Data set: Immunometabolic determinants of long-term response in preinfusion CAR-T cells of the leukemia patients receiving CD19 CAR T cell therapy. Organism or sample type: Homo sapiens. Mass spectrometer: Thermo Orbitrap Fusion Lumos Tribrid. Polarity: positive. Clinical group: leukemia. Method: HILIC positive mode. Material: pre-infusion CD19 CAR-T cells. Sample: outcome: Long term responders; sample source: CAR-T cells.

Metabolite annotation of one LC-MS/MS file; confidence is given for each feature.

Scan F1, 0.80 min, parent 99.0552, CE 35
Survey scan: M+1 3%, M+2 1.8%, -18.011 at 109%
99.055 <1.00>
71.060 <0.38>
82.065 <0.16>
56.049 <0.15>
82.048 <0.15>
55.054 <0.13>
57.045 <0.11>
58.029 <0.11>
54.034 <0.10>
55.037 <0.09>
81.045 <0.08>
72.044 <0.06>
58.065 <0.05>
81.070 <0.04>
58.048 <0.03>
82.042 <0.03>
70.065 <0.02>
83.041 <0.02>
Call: Ion C4H7N2O+, likely [M+H]+ of C4H6N2O; structure open. Estimated probability 0.96.
Fragment ions: 99.055 C4H7N2O+ precursor | 81.045 C4H5N2+ (loss of H2O) | 72.044 C3H6NO+ (loss of HCN) | 71.060 C3H7N2+ (loss of CO) | 58.029 C2H4NO+ (loss of C2H3N) | 57.045 C2H5N2+ (loss of C2H2O) | 56.049 C3H6N+ (loss of HNCO) | 54.034 C3H4N+ (loss of CH3NO)

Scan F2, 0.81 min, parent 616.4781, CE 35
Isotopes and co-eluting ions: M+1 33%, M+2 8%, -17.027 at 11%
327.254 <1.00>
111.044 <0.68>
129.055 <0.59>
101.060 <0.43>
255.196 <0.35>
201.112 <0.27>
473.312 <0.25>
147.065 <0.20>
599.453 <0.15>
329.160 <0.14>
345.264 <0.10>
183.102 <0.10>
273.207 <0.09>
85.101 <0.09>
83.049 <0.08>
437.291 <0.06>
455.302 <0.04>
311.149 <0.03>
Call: Ion C34H66NO8+, likely [M+NH4]+ of C34H62O8; structure open. Class: Fatty Acyls. Estimated probability 0.95.
Fragment ions: 599.453 C34H63O8+ (loss of NH3) | 473.312 C25H45O8+ (loss of C9H21N) | 345.264 C19H37O5+ | 329.160 C16H25O7+ | 327.254 C19H35O4+ | 273.207 C15H29O4+ | 255.196 C15H27O3+ | 201.112 C10H17O4+ | 183.102 C10H15O3+ | 147.065 C6H11O4+ | 129.055 C6H9O3+ | 111.044 C6H7O2+ | 101.060 C5H9O2+ | 85.101 C6H13+ | 83.049 C5H7O+

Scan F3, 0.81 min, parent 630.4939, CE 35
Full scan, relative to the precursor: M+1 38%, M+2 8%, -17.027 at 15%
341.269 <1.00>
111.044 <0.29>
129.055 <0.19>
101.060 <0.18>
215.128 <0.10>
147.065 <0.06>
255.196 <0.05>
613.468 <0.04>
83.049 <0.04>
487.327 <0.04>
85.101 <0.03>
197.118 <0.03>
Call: Ion C35H68NO8+, likely [M+NH4]+ of C35H64O8; structure open. Class: Fatty Acyls. Estimated probability 0.99.
Fragment ions: 613.468 C35H65O8+ (loss of NH3) | 341.269 C20H37O4+ | 255.196 C15H27O3+ | 215.128 C11H19O4+ | 147.065 C6H11O4+ | 129.055 C6H9O3+ | 111.044 C6H7O2+ | 101.060 C5H9O2+

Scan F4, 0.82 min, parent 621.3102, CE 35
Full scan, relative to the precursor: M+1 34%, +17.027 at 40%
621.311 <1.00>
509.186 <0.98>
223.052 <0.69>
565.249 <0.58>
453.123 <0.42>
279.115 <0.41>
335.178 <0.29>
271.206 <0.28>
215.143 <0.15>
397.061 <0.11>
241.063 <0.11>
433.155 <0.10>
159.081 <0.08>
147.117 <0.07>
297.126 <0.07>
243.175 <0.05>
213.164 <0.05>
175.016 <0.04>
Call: Ion C33H51O7P2+, likely [M+H]+ of C33H50O7P2; structure open. Class: Benzene and substituted derivatives. Estimated probability 0.96.
Fragment ions: 621.311 C33H51O7P2+ precursor | 565.249 C29H43O7P2+ (loss of C4H8) | 509.186 C25H35O7P2+ (loss of C8H16) | 453.123 C21H27O7P2+ (loss of C12H24) | 433.155 C19H31O7P2+ (loss of C14H20) | 397.061 C17H19O7P2+ | 335.178 C19H28O3P+ | 297.126 C15H22O4P+ | 279.115 C15H20O3P+ | 271.206 C19H27O+ | 243.175 C17H23O+ | 241.063 C11H14O4P+ | 223.052 C11H12O3P+ | 215.143 C15H19O+ | 213.164 C16H21+ | 175.016 C6H8O4P+ | 159.081 C11H11O+ | 147.117 C11H15+
Ranked candidates for C33H50O7P2 [M+H]+: 0.30 CC(C)(C)c1ccc(OP2OCC3(CO2)COP(=O)(Oc2ccc(C(C)(C)C)cc2C(C)(C)C)OC3)c(C(C)(C)C)c1 | 0.04 CC(C)(C)c1ccc(OP2(=O)OCC3(CO2)COP(=O)(c2ccc(C(C)(C)C)cc2C(C)(C)C)OC3)c(C(C)(C)C)c1 (in silico) | 0.66 none of these

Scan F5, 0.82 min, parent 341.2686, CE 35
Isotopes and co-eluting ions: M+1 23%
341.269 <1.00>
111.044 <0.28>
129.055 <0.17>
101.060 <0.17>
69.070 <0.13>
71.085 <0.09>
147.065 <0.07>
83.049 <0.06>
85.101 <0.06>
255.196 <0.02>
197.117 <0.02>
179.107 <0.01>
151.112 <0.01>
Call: The ion is C20H37O4+. Possibly formed in the source. Estimated probability 0.97. May be an in-source fragment of F3.
Fragment ions: 341.269 C20H37O4+ precursor | 255.196 C15H27O3+ (loss of C5H10O) | 197.117 C11H17O3+ (loss of C9H20O) | 147.065 C6H11O4+ (loss of C14H26) | 129.055 C6H9O3+ | 111.044 C6H7O2+ | 101.060 C5H9O2+ | 85.101 C6H13+ | 83.049 C5H7O+ | 71.085 C5H11+ | 69.070 C5H9+

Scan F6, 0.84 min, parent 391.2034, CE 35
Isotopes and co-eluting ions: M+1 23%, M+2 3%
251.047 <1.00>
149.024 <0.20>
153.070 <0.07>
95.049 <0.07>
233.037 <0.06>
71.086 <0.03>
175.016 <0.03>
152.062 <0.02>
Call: [M+H]+, C22H31O4P, CC(C)CCCCCCCOP(=O)(Oc1ccccc1)Oc1ccccc1, Isodecyl diphenyl phosphate [level 2].
Fragment ions: 251.047 C12H12O4P+ (*OP(=O)(Oc1ccccc1)Oc1ccccc1) | 233.037 C12H10O3P+ (*P(=O)(Oc1ccccc1)Oc1ccccc1) | 175.016 C6H8O4P+ | 153.070 C12H9+ | 95.049 C6H7O+ (*Oc1ccccc1) | 71.086 C5H11+ (*CCC(C)C)

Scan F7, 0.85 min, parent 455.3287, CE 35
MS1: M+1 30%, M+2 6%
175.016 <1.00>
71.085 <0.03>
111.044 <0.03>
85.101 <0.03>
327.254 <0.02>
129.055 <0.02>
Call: The ion is C26H48O4P+. Class: Organic phosphoric acids and derivatives. Estimated probability 0.99.
Fragment ions: 175.016 C6H8O4P+

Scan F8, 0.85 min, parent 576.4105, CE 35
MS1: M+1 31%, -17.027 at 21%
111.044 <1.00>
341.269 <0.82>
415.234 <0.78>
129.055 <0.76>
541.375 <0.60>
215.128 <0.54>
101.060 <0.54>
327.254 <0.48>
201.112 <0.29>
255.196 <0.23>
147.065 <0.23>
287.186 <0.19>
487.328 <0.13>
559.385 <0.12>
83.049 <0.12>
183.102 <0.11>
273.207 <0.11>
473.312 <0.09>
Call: Ion C30H58NO9+, likely [M+NH4]+ of C30H54O9; structure open. Class: Fatty Acyls. Estimated probability 0.99.
Fragment ions: 559.385 C30H55O9+ (loss of NH3) | 541.375 C30H53O8+ (loss of H2O + NH3) | 487.328 C26H47O8+ (loss of C4H11NO) | 473.312 C25H45O8+ (loss of C5H13NO) | 341.269 C20H37O4+ | 327.254 C19H35O4+ | 287.186 C15H27O5+ | 273.207 C15H29O4+ | 255.196 C15H27O3+ | 215.128 C11H19O4+ | 201.112 C10H17O4+ | 183.102 C10H15O3+ | 147.065 C6H11O4+ | 129.055 C6H9O3+ | 111.044 C6H7O2+ | 101.060 C5H9O2+ | 83.049 C5H7O+

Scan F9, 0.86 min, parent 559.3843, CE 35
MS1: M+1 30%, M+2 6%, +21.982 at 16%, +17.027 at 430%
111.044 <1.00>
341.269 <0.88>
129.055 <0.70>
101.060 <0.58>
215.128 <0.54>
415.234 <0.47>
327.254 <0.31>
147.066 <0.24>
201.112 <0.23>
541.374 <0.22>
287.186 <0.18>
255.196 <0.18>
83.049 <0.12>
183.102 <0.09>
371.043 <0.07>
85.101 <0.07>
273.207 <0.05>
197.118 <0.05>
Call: Ion C30H55O9+, likely [M+H]+ of C30H54O9; structure open. Class: Fatty Acyls. Estimated probability 0.83.
Fragment ions: 541.374 C30H53O8+ (loss of H2O) | 415.234 C21H35O8+ (loss of C9H20O) | 341.269 C20H37O4+ | 327.254 C19H35O4+ | 287.186 C15H27O5+ | 273.207 C15H29O4+ | 255.196 C15H27O3+ | 215.128 C11H19O4+ | 201.112 C10H17O4+ | 197.118 C11H17O3+ | 183.102 C10H15O3+ | 147.066 C6H11O4+ | 129.055 C6H9O3+ | 111.044 C6H7O2+ | 101.060 C5H9O2+ | 85.101 C6H13+ | 83.049 C5H7O+

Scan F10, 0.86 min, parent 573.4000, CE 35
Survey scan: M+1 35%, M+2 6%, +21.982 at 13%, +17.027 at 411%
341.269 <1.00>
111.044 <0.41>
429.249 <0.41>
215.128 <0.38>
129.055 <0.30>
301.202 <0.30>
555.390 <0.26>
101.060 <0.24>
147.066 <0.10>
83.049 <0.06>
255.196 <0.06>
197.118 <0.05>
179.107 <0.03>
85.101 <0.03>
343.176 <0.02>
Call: Ion C31H57O9+, likely [M+H]+ of C31H56O9; structure open. Estimated probability 0.76.
Fragment ions: 555.390 C31H55O8+ (loss of H2O) | 429.249 C22H37O8+ (loss of C9H20O) | 341.269 C20H37O4+ | 301.202 C16H29O5+ | 255.196 C15H27O3+ | 215.128 C11H19O4+ | 197.118 C11H17O3+ | 147.066 C6H11O4+ | 129.055 C6H9O3+ | 111.044 C6H7O2+ | 101.060 C5H9O2+ | 83.049 C5H7O+

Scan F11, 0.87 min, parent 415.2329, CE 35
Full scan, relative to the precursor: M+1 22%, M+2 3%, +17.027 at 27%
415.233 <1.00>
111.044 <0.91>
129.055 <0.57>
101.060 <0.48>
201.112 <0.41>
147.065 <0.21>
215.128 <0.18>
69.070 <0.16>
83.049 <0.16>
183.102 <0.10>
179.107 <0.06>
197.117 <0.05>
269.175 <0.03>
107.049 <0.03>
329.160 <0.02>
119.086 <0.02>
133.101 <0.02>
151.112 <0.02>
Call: The ion is C21H35O8+. Estimated probability 0.92.
Fragment ions: 415.233 C21H35O8+ precursor | 215.128 C11H19O4+ | 201.112 C10H17O4+ | 197.117 C11H17O3+ | 183.102 C10H15O3+ | 179.107 C11H15O2+ | 147.065 C6H11O4+ | 129.055 C6H9O3+ | 111.044 C6H7O2+ | 101.060 C5H9O2+ | 83.049 C5H7O+ | 69.070 C5H9+

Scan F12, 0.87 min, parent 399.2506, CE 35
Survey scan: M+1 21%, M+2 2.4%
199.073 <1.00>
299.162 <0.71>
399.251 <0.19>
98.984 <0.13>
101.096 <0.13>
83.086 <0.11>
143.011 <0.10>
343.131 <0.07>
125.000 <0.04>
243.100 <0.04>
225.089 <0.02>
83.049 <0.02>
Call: [M+H]+ of Tri(butoxyethyl)phosphate (C18H39O7P); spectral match. CCCCOCCOP(=O)(OCCOCCCC)OCCOCCCC. Class: Organic acids and derivatives / Organic phosphoric acids and derivatives.
Fragment ions: 399.251 C18H40O7P+ precursor | 299.162 C12H28O6P+ (*OP(=O)(OCCOCCCC)OCCOCCCC) | 243.100 C8H20O6P+ (loss of C10H20O) | 225.089 C8H18O5P+ (loss of C10H22O2) | 199.073 C6H16O5P+ | 143.011 C2H8O5P+ | 125.000 C2H6O4P+ | 101.096 C6H13O+ (*CCOCCCC) | 98.984 H4O4P+ | 83.086 C6H11+

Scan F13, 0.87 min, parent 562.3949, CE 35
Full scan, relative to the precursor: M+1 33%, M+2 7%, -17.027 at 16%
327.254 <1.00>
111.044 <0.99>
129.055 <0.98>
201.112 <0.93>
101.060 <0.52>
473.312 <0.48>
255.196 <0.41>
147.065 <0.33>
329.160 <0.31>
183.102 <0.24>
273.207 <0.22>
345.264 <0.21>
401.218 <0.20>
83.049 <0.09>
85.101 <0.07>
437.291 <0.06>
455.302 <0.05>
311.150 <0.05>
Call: Ion C29H56NO9+, likely [M+NH4]+ of C29H52O9; structure open. Estimated probability 0.97.
Fragment ions: 473.312 C25H45O8+ (loss of C4H11NO) | 345.264 C19H37O5+ | 327.254 C19H35O4+ | 273.207 C15H29O4+ | 255.196 C15H27O3+ | 201.112 C10H17O4+ | 183.102 C10H15O3+ | 147.065 C6H11O4+ | 129.055 C6H9O3+ | 111.044 C6H7O2+ | 101.060 C5H9O2+ | 85.101 C6H13+ | 83.049 C5H7O+

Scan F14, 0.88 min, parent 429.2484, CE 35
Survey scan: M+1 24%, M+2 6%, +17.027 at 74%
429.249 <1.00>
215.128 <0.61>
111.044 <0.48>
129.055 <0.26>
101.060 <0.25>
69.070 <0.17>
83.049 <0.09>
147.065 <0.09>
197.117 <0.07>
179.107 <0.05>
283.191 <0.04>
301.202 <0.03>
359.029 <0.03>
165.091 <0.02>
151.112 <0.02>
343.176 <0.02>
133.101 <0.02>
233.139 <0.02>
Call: The ion is C22H37O8+. Estimated probability 0.99. May be an in-source fragment of F10.
Fragment ions: 429.249 C22H37O8+ precursor | 301.202 C16H29O5+ (loss of C6H8O3) | 283.191 C16H27O4+ (loss of C6H10O4) | 215.128 C11H19O4+ | 197.117 C11H17O3+ | 179.107 C11H15O2+ | 147.065 C6H11O4+ | 129.055 C6H9O3+ | 111.044 C6H7O2+ | 101.060 C5H9O2+ | 83.049 C5H7O+ | 69.070 C5H9+

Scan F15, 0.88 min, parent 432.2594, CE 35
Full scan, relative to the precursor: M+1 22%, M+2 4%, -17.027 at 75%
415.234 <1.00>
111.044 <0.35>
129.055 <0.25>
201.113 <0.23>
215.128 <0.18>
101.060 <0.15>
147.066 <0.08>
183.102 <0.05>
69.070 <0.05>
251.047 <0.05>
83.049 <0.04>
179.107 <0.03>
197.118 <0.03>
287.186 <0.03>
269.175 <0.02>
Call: Ion C21H38NO8+, likely [M+NH4]+ of C21H34O8; structure open. Estimated probability 0.97.
Fragment ions: 415.234 C21H35O8+ (loss of NH3) | 215.128 C11H19O4+ | 201.113 C10H17O4+ | 183.102 C10H15O3+ | 147.066 C6H11O4+ | 129.055 C6H9O3+ | 111.044 C6H7O2+ | 101.060 C5H9O2+ | 83.049 C5H7O+ | 69.070 C5H9+

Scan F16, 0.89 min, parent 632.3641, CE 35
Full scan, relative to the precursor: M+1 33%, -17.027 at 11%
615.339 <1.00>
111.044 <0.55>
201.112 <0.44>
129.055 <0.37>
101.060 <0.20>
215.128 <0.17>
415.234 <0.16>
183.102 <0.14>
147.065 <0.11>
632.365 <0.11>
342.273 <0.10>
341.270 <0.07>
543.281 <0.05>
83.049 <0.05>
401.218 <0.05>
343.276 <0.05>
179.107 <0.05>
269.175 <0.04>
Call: Formula only (level 4): C31H50O12, [M+NH4]+.
Fragment ions: 632.365 C31H54NO12+ precursor | 615.339 C31H51O12+ (loss of NH3) | 543.281 C27H43O11+ (loss of C4H11NO) | 415.234 C21H35O8+ | 401.218 C20H33O8+ | 341.270 C20H37O4+ | 215.128 C11H19O4+ | 201.112 C10H17O4+ | 183.102 C10H15O3+ | 179.107 C11H15O2+ | 147.065 C6H11O4+ | 129.055 C6H9O3+ | 111.044 C6H7O2+ | 101.060 C5H9O2+ | 83.049 C5H7O+

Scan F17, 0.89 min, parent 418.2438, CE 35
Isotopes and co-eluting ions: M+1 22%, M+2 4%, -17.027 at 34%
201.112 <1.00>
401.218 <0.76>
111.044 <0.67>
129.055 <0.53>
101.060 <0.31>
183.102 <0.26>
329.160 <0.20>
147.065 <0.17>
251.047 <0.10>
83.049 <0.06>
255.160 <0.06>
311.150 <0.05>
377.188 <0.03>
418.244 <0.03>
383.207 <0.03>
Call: The ion is C20H36NO8+. Estimated probability 1.00.
Fragment ions: 418.244 C20H36NO8+ precursor | 401.218 C20H33O8+ (loss of NH3) | 329.160 C16H25O7+ (loss of C4H11NO) | 255.160 C14H23O4+ (loss of C6H13NO4) | 201.112 C10H17O4+ | 183.102 C10H15O3+ | 147.065 C6H11O4+ | 129.055 C6H9O3+ | 111.044 C6H7O2+ | 101.060 C5H9O2+ | 83.049 C5H7O+

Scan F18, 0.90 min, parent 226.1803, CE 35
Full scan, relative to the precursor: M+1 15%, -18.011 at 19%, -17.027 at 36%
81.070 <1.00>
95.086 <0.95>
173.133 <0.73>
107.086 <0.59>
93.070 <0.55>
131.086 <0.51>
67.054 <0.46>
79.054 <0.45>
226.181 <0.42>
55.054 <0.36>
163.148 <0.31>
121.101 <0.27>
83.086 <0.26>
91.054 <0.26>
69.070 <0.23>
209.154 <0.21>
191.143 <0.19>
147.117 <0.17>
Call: The ion is C13H24NO2+. Estimated probability 1.00.
Fragment ions: 226.181 C13H24NO2+ precursor | 209.154 C13H21O2+ (loss of NH3) | 191.143 C13H19O+ (loss of H2O + NH3) | 173.133 C13H17+ (loss of 2 H2O + NH3) | 163.148 C12H19+ (loss of CH5NO2) | 147.117 C11H15+ (loss of C2H9NO2) | 131.086 C10H11+ (loss of C3H13NO2) | 121.101 C9H13+ (loss of C4H11NO2) | 107.086 C8H11+ (loss of C5H13NO2) | 95.086 C7H11+ (loss of C6H13NO2) | 93.070 C7H9+ (loss of C6H15NO2) | 91.054 C7H7+ (loss of C6H17NO2) | 83.086 C6H11+ (loss of C7H13NO2) | 81.070 C6H9+ (loss of C7H15NO2) | 79.054 C6H7+ (loss of C7H17NO2) | 69.070 C5H9+ (loss of C8H15NO2) | 67.054 C5H7+ (loss of C8H17NO2) | 55.054 C4H7+ (loss of C9H17NO2)

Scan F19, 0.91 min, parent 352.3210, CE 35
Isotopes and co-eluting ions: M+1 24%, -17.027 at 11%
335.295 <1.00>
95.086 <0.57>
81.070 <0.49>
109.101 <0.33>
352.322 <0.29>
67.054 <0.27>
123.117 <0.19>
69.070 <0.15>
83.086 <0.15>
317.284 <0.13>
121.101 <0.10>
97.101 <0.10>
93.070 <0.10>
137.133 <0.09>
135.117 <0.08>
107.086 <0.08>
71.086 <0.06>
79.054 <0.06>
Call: The ion is C22H42NO2+. Estimated probability 1.00.
Fragment ions: 352.322 C22H42NO2+ precursor | 335.295 C22H39O2+ (loss of NH3) | 317.284 C22H37O+ (loss of H2O + NH3) | 137.133 C10H17+ | 135.117 C10H15+ | 123.117 C9H15+ | 121.101 C9H13+ | 109.101 C8H13+ | 107.086 C8H11+ | 97.101 C7H13+ | 95.086 C7H11+ | 93.070 C7H9+ | 83.086 C6H11+ | 81.070 C6H9+ | 79.054 C6H7+ | 71.086 C5H11+ | 69.070 C5H9+ | 67.054 C5H7+

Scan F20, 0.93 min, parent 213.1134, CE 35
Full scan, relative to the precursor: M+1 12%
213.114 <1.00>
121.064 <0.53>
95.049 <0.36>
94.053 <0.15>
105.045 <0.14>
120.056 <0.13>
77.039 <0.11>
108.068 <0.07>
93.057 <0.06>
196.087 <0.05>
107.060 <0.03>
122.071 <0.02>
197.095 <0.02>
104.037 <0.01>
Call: C12H12N4, seen as [M+H]+. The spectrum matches Chrysoidine G, c1cccc(N=Nc2ccc(N)cc2N)c1 (MSI level 2).
Fragment ions: 213.114 C12H13N4+ precursor | 196.087 C12H10N3+ (loss of NH3) | 122.071 C6H8N3+ (loss of C6H5N) | 121.064 C6H7N3+• | 120.056 C6H6N3+ (loss of C6H7N) | 108.068 C6H8N2+• | 107.060 C6H7N2+ (loss of C6H6N2) | 105.045 C6H5N2+ (loss of C6H8N2) | 94.053 C5H6N2+• | 93.057 C6H7N+• | 77.039 C6H5+ phenyl
